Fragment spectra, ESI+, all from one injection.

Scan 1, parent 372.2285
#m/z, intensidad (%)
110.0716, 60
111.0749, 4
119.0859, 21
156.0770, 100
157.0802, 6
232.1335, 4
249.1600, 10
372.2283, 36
Likely formula C21H29N3O3 ([M+H]+, ion C21H30N3O3+). Likely class: Carboxylic acids and derivatives. Confidence 0.87. RT 3.1 min.
Peaks:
  110.0716 = C5H8N3+
  119.0859 = C9H11+
  156.0770 = C6H10N3O2+
  232.1335 = C14H18NO2+
  249.1600 = C14H21N2O2+
  372.2283 = C21H30N3O3+ precursor

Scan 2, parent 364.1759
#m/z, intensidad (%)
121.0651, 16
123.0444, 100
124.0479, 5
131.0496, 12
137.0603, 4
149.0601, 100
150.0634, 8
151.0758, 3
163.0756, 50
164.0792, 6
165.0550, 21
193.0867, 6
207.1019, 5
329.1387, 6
Likely formula C19H22O6 ([M+NH4]+, ion C19H26NO6+). Confidence 0.99. RT 3.0 min.
Candidates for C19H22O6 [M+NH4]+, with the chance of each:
  Hirsutanonol, O=C(CCc1ccc(O)c(O)c1)CC(O)CCc1ccc(O)c(O)c1, p=42%
  1,7-bis(3,4-dihydroxyphenyl)-6-hydroxyheptan-3-one, O=C(CCc1ccc(O)c(O)c1)CCC(O)Cc1ccc(O)c(O)c1, p=28%
  something else, p=30%
Peaks:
  121.0651 = C8H9O+
  123.0444 = C7H7O2+
  131.0496 = C9H7O+
  149.0601 = C9H9O2+
  163.0756 = C10H11O2+
  165.0550 = C9H9O3+
  193.0867 = C11H13O3+
  207.1019 = C12H15O3+
  329.1387 = C19H21O5+

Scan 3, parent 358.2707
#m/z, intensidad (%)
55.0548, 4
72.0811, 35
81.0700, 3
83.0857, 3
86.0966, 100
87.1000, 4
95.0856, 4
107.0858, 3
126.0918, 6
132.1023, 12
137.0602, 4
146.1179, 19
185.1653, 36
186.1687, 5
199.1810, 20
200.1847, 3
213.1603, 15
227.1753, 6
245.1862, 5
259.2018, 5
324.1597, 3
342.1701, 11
Likely formula C18H35N3O4 ([M+H]+, ion C18H36N3O4+). Confidence 0.94. RT 3.2 min.
Peaks:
  72.0811 = C4H10N+
  86.0966 = C5H12N+
  126.0918 = C7H12NO+
  132.1023 = C6H14NO2+
  146.1179 = C7H16NO2+
  185.1653 = C10H21N2O+
  199.1810 = C11H23N2O+
  213.1603 = C11H21N2O2+
  227.1753 = C12H23N2O2+
  245.1862 = C12H25N2O3+
  259.2018 = C13H27N2O3+

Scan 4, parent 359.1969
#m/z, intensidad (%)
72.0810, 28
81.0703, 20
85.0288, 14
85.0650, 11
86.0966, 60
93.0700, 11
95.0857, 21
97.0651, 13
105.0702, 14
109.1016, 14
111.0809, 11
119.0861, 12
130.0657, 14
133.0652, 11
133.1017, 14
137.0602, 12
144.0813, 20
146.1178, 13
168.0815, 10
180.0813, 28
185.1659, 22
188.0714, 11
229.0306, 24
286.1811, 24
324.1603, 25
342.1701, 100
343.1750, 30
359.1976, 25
Composition C20H27N2O4+; not identified further. Confidence 1.00. RT 3.2 min.
Peaks:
  72.0810 = C4H10N+
  81.0703 = C6H9+
  85.0288 = C4H5O2+
  85.0650 = C5H9O+
  86.0966 = C5H12N+
  93.0700 = C7H9+
  95.0857 = C7H11+
  97.0651 = C6H9O+
  105.0702 = C8H9+
  109.1016 = C8H13+
  111.0809 = C7H11O+
  119.0861 = C9H11+
  130.0657 = C9H8N+
  133.0652 = C9H9O+
  133.1017 = C10H13+
  137.0602 = C8H9O2+
  144.0813 = C10H10N+
  146.1178 = C7H16NO2+
  168.0815 = C12H10N+
  180.0813 = C13H10N+
  185.1659 = C10H21N2O+
  188.0714 = C11H10NO2+
  286.1811 = C18H24NO2+
  324.1603 = C20H22NO3+
  342.1701 = C20H24NO4+
  359.1976 = C20H27N2O4+ precursor

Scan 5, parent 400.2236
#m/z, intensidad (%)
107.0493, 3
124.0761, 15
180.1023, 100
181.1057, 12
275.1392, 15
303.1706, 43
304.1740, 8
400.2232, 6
Composition C22H30N3O4+; not identified further. Another ion of the same compound would help confirm this. Confidence 0.94. RT 3.2 min.
Peaks:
  124.0761 = C7H10NO+
  180.1023 = C10H14NO2+
  275.1392 = C15H19N2O3+
  303.1706 = C17H23N2O3+
  400.2232 = C22H30N3O4+ precursor

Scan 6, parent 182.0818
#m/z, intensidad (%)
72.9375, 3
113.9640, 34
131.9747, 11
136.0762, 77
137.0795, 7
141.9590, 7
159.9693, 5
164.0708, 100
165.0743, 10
Likely formula C9H11NO3 ([M+H]+, ion C9H12NO3+). Confidence 0.90. RT 2.9 min.
Peaks:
  136.0762 = C8H10NO+
  164.0708 = C9H10NO2+

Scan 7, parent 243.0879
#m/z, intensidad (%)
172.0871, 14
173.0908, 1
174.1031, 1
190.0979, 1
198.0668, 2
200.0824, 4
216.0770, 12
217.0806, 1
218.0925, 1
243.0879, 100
[M+H]+ of lumichrome (C12H10N4O2); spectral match. Cc1cc2nc3[nH]c(=O)[nH]c(=O)c3nc2cc1C Isomers are not excluded. RT 3.0 min.
Peaks:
  172.0871 = C10H10N3+
  198.0668 = C11H8N3O+
  200.0824 = C11H10N3O+
  216.0770 = C11H10N3O2+
  243.0879 = C12H11N4O2+ precursor

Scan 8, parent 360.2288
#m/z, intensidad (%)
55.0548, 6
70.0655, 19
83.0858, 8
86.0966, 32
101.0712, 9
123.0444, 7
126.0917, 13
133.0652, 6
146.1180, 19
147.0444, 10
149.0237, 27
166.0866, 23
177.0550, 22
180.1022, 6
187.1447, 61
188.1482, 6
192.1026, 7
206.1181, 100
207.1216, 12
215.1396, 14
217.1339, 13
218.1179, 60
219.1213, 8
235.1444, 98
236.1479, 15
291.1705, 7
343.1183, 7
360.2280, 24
Best ion formula, uncertain: C20H30N3O3+. Confidence 0.73. RT 3.0 min.
Peaks:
  55.0548 = C4H7+
  70.0655 = C4H8N+
  83.0858 = C6H11+
  86.0966 = C5H12N+
  101.0712 = C4H9N2O+
  123.0444 = C7H7O2+
  126.0917 = C7H12NO+
  133.0652 = C9H9O+
  146.1180 = C7H16NO2+
  147.0444 = C9H7O2+
  149.0237 = C8H5O3+
  166.0866 = C9H12NO2+
  177.0550 = C10H9O3+
  180.1022 = C10H14NO2+
  187.1447 = C9H19N2O2+
  192.1026 = C11H14NO2+
  206.1181 = C12H16NO2+
  215.1396 = C10H19N2O3+
  217.1339 = C13H17N2O+
  218.1179 = C13H16NO2+
  235.1444 = C13H19N2O2+
  291.1705 = C16H23N2O3+
  360.2280 = C20H30N3O3+ precursor

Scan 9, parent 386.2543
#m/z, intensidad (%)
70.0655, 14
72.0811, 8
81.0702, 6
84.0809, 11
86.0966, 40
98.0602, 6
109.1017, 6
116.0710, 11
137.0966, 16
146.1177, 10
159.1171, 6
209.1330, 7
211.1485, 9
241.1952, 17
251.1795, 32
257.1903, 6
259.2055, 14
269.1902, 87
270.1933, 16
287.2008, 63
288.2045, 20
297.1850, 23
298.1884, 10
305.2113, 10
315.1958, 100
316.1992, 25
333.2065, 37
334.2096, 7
Composition C20H36NO6+; not identified further. Confidence 1.00. RT 3.0 min.
Peaks:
  81.0702 = C6H9+
  109.1017 = C8H13+
  137.0966 = C9H13O+
  159.1171 = C12H15+
  209.1330 = C16H17+
  211.1485 = C16H19+
  241.1952 = C18H25+
  251.1795 = C19H23+
  257.1903 = C18H25O+
  259.2055 = C18H27O+
  269.1902 = C19H25O+
  287.2008 = C19H27O2+
  297.1850 = C20H25O2+
  305.2113 = C19H29O3+
  315.1958 = C20H27O3+
  333.2065 = C20H29O4+

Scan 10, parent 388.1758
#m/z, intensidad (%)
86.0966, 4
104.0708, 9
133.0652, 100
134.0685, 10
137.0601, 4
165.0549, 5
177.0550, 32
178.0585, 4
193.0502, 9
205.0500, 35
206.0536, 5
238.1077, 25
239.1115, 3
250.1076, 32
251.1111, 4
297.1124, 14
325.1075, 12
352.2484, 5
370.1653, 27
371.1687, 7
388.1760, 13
Best ion formula, uncertain: C21H26NO6+. Confidence 0.79. RT 3.2 min.
Peaks:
  86.0966 = C5H12N+
  104.0708 = C4H10NO2+
  133.0652 = C9H9O+
  165.0549 = C9H9O3+
  177.0550 = C10H9O3+
  193.0502 = C10H9O4+
  205.0500 = C11H9O4+
  238.1077 = C12H16NO4+
  250.1076 = C13H16NO4+
  297.1124 = C18H17O4+
  325.1075 = C19H17O5+
  370.1653 = C21H24NO5+
  388.1760 = C21H26NO6+ precursor

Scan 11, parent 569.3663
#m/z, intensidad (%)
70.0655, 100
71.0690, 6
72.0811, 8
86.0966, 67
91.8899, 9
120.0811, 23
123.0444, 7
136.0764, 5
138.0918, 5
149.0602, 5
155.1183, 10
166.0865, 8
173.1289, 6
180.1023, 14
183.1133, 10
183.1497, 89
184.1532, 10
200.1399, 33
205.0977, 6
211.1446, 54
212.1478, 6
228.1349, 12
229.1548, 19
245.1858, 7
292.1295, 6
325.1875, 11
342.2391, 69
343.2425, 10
Likely formula C27H48N6O7 ([M+H]+, ion C27H49N6O7+). Likely class: Polypeptides. Confidence 0.98. RT 3.1 min.
Peaks:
  70.0655 = C4H8N+
  72.0811 = C4H10N+
  86.0966 = C5H12N+
  120.0811 = C8H10N+
  123.0444 = C7H7O2+
  136.0764 = C8H10NO+
  138.0918 = C8H12NO+
  149.0602 = C9H9O2+
  155.1183 = C8H15N2O+
  166.0865 = C9H12NO2+
  173.1289 = C8H17N2O2+
  180.1023 = C10H14NO2+
  183.1133 = C9H15N2O2+
  183.1497 = C10H19N2O+
  200.1399 = C9H18N3O2+
  205.0977 = C11H13N2O2+
  211.1446 = C11H19N2O2+
  228.1349 = C10H18N3O3+
  229.1548 = C11H21N2O3+
  245.1858 = C12H25N2O3+
  292.1295 = C14H18N3O4+
  325.1875 = C15H25N4O4+
  342.2391 = C17H32N3O4+

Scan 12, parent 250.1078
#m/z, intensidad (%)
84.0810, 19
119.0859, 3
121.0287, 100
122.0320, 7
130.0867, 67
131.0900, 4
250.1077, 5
Composition C13H16NO4+; not identified further. Confidence 1.00. RT 2.9 min.
Peaks:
  84.0810 = C5H10N+
  121.0287 = C7H5O2+
  130.0867 = C6H12NO2+
  250.1077 = C13H16NO4+ precursor

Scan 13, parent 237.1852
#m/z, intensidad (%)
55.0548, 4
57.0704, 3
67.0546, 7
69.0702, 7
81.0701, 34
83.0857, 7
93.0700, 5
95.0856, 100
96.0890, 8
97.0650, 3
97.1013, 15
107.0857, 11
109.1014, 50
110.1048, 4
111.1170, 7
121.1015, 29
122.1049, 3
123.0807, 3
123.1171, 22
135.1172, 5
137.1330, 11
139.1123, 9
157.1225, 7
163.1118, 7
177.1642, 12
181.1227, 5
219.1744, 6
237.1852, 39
Likely formula C15H24O2 ([M+H]+, ion C15H25O2+). Confidence 0.87. RT 3.2 min.
Peaks:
  67.0546 = C5H7+
  69.0702 = C5H9+
  81.0701 = C6H9+
  83.0857 = C6H11+
  93.0700 = C7H9+
  95.0856 = C7H11+
  97.1013 = C7H13+
  107.0857 = C8H11+
  109.1014 = C8H13+
  111.1170 = C8H15+
  121.1015 = C9H13+
  123.1171 = C9H15+
  135.1172 = C10H15+
  137.1330 = C10H17+
  139.1123 = C9H15O+
  157.1225 = C9H17O2+
  163.1118 = C11H15O+
  177.1642 = C13H21+
  181.1227 = C11H17O2+
  219.1744 = C15H23O+
  237.1852 = C15H25O2+ precursor

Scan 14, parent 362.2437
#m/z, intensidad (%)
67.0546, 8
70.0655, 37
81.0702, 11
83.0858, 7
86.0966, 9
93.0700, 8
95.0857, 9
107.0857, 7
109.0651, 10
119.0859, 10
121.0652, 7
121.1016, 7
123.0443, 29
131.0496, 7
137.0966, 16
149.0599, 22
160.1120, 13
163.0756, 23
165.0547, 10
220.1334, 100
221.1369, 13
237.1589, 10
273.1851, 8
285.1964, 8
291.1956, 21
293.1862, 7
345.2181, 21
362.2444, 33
Formula C20H31N3O3 ([M+H]+), rings plus double bonds: 7. No structure assigned. RT 3.1 min.
Peaks:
  67.0546 = C5H7+
  70.0655 = C4H8N+
  81.0702 = C6H9+
  83.0858 = C6H11+
  86.0966 = C5H12N+
  93.0700 = C7H9+
  95.0857 = C7H11+
  107.0857 = C8H11+
  109.0651 = C7H9O+
  119.0859 = C9H11+
  121.0652 = C8H9O+
  121.1016 = C9H13+
  123.0443 = C7H7O2+
  131.0496 = C9H7O+
  137.0966 = C9H13O+
  149.0599 = C9H9O2+
  160.1120 = C11H14N+
  163.0756 = C10H11O2+
  165.0547 = C9H9O3+
  220.1334 = C13H18NO2+
  273.1851 = C18H25O2+
  285.1964 = C18H25N2O+
  291.1956 = C18H27O3+
  293.1862 = C16H25N2O3+
  345.2181 = C20H29N2O3+
  362.2444 = C20H32N3O3+ precursor

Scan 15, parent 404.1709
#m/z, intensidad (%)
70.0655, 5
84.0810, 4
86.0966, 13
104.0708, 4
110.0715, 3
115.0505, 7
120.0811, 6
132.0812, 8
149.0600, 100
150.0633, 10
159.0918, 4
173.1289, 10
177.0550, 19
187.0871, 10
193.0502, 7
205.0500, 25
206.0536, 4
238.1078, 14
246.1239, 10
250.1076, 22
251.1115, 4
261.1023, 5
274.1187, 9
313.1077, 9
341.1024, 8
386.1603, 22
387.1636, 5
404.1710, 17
Composition C21H26NO7+; not identified further. Confidence 0.99. RT 2.9 min.
Peaks:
  70.0655 = C4H8N+
  86.0966 = C5H12N+
  104.0708 = C4H10NO2+
  120.0811 = C8H10N+
  132.0812 = C9H10N+
  149.0600 = C9H9O2+
  177.0550 = C10H9O3+
  193.0502 = C10H9O4+
  205.0500 = C11H9O4+
  238.1078 = C12H16NO4+
  250.1076 = C13H16NO4+
  313.1077 = C18H17O5+
  341.1024 = C19H17O6+
  386.1603 = C21H24NO6+
  404.1710 = C21H26NO7+ precursor

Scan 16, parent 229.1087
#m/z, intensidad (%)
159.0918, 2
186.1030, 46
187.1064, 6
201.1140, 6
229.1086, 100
Likely formula C12H12N4O ([M+H]+, ion C12H13N4O+). Confidence 0.72. RT 3.2 min.
Candidates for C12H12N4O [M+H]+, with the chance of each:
  CC1(C)CC2(C)OC(=N)C1(C#N)C2(C#N)C#N, p=39%
  something else, p=61%
Peaks:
  186.1030 = C11H12N3+
  201.1140 = C11H13N4+
  229.1086 = C12H13N4O+ precursor

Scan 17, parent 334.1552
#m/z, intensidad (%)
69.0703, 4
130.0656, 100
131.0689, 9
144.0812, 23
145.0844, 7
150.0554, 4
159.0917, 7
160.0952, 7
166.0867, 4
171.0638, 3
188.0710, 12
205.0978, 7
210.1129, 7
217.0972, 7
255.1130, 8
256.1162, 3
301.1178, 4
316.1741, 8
C20H19N3O2, [M+H]+: c1cccc2c(CC(NCc3c[nH]c4ccccc34)C(=O)O)c[nH]c12 or an isomer (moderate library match). RT 3.2 min.
Peaks:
  130.0656 = C9H8N+
  144.0812 = C10H10N+
  159.0917 = C10H11N2+
  188.0710 = C11H10NO2+
  205.0978 = C11H13N2O2+
  217.0972 = C12H13N2O2+

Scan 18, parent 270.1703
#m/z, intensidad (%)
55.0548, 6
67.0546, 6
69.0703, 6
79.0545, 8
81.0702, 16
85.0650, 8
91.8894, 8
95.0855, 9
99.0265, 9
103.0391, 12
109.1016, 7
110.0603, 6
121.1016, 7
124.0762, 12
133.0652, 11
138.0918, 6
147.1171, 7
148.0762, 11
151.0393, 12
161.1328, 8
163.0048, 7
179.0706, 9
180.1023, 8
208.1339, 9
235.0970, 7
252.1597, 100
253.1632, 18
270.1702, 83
Best ion formula, uncertain: C14H24NO4+. Confidence 0.86. RT 2.9 min.
Peaks:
  55.0548 = C4H7+
  67.0546 = C5H7+
  69.0703 = C5H9+
  79.0545 = C6H7+
  81.0702 = C6H9+
  85.0650 = C5H9O+
  95.0855 = C7H11+
  103.0391 = C4H7O3+
  109.1016 = C8H13+
  110.0603 = C6H8NO+
  121.1016 = C9H13+
  124.0762 = C7H10NO+
  133.0652 = C9H9O+
  138.0918 = C8H12NO+
  147.1171 = C11H15+
  148.0762 = C9H10NO+
  161.1328 = C12H17+
  180.1023 = C10H14NO2+
  208.1339 = C12H18NO2+
  252.1597 = C14H22NO3+
  270.1702 = C14H24NO4+ precursor

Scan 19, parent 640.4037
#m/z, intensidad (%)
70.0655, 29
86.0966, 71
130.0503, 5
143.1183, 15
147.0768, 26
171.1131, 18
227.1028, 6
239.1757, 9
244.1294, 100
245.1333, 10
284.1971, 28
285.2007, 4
Composition C30H54N7O8+; not identified further. Confidence 0.99. RT 2.9 min.
Peaks:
  70.0655 = C4H8N+
  86.0966 = C5H12N+
  130.0503 = C5H8NO3+
  143.1183 = C7H15N2O+
  147.0768 = C5H11N2O3+
  171.1131 = C8H15N2O2+
  227.1028 = C10H15N2O4+
  239.1757 = C13H23N2O2+
  244.1294 = C10H18N3O4+
  284.1971 = C14H26N3O3+

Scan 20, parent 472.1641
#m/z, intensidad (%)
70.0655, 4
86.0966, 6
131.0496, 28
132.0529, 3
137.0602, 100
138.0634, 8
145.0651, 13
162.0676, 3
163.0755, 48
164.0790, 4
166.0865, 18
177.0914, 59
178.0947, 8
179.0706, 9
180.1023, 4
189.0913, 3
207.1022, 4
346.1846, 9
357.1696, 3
Likely formula C21H26O9S ([M+NH4]+, ion C21H30NO9S+). Likely class: Diarylheptanoids. Confidence 0.96. RT 3.2 min.
Candidates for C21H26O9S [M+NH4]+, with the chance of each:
  COc1cc(CCC(=O)CC(O)CCc2ccc(OS(=O)(=O)O)c(OC)c2)ccc1O (in silico), p=17%
  something else, p=83%
Peaks:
  131.0496 = C9H7O+
  137.0602 = C8H9O2+
  145.0651 = C10H9O+
  163.0755 = C10H11O2+
  166.0865 = C9H12NO2+
  177.0914 = C11H13O2+
  179.0706 = C10H11O3+

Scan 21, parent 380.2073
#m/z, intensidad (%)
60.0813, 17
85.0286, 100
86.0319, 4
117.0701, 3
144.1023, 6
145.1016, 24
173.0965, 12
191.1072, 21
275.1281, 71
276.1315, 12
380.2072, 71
Likely formula C20H29NO6 ([M+H]+, ion C20H30NO6+). Confidence 0.97. RT 3.0 min.
Candidates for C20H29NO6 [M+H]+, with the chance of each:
  CC(Cc1ccc(C(C)C(=O)O)cc1)C(=O)OC(CC(=O)[O-])C[N+](C)(C)C (in silico), p=12%
  CC(Cc1ccc(C(C)C(=O)OC(CC(=O)[O-])C[N+](C)(C)C)cc1)C(=O)O (in silico), p=6%
  something else, p=82%
Peaks:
  60.0813 = C3H10N+
  85.0286 = C4H5O2+
  144.1023 = C7H14NO2+
  145.1016 = C11H13+
  173.0965 = C12H13O+
  191.1072 = C12H15O2+
  275.1281 = C16H19O4+
  380.2072 = C20H30NO6+ precursor

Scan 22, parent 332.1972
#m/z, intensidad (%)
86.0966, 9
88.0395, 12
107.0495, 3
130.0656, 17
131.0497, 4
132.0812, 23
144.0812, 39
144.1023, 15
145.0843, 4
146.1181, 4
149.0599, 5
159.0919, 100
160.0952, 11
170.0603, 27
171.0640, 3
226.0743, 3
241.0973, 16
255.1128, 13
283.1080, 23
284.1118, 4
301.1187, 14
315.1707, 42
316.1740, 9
Composition C18H26N3O3+; not identified further. Confidence 0.94. RT 3.2 min.
Peaks:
  86.0966 = C5H12N+
  88.0395 = C3H6NO2+
  130.0656 = C9H8N+
  132.0812 = C9H10N+
  144.0812 = C10H10N+
  144.1023 = C7H14NO2+
  149.0599 = C9H9O2+
  159.0919 = C10H11N2+
  170.0603 = C11H8NO+
  255.1128 = C15H15N2O2+
  315.1707 = C18H23N2O3+

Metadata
Organism or sample type: Homo sapiens
Mass spectrometer: Q Exactive
Preparation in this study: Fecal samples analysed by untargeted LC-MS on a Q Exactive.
Material: feces
Clinical group: inflammatory bowel disease
Dataset: IBD Stool Samples Metabolomics
Tags: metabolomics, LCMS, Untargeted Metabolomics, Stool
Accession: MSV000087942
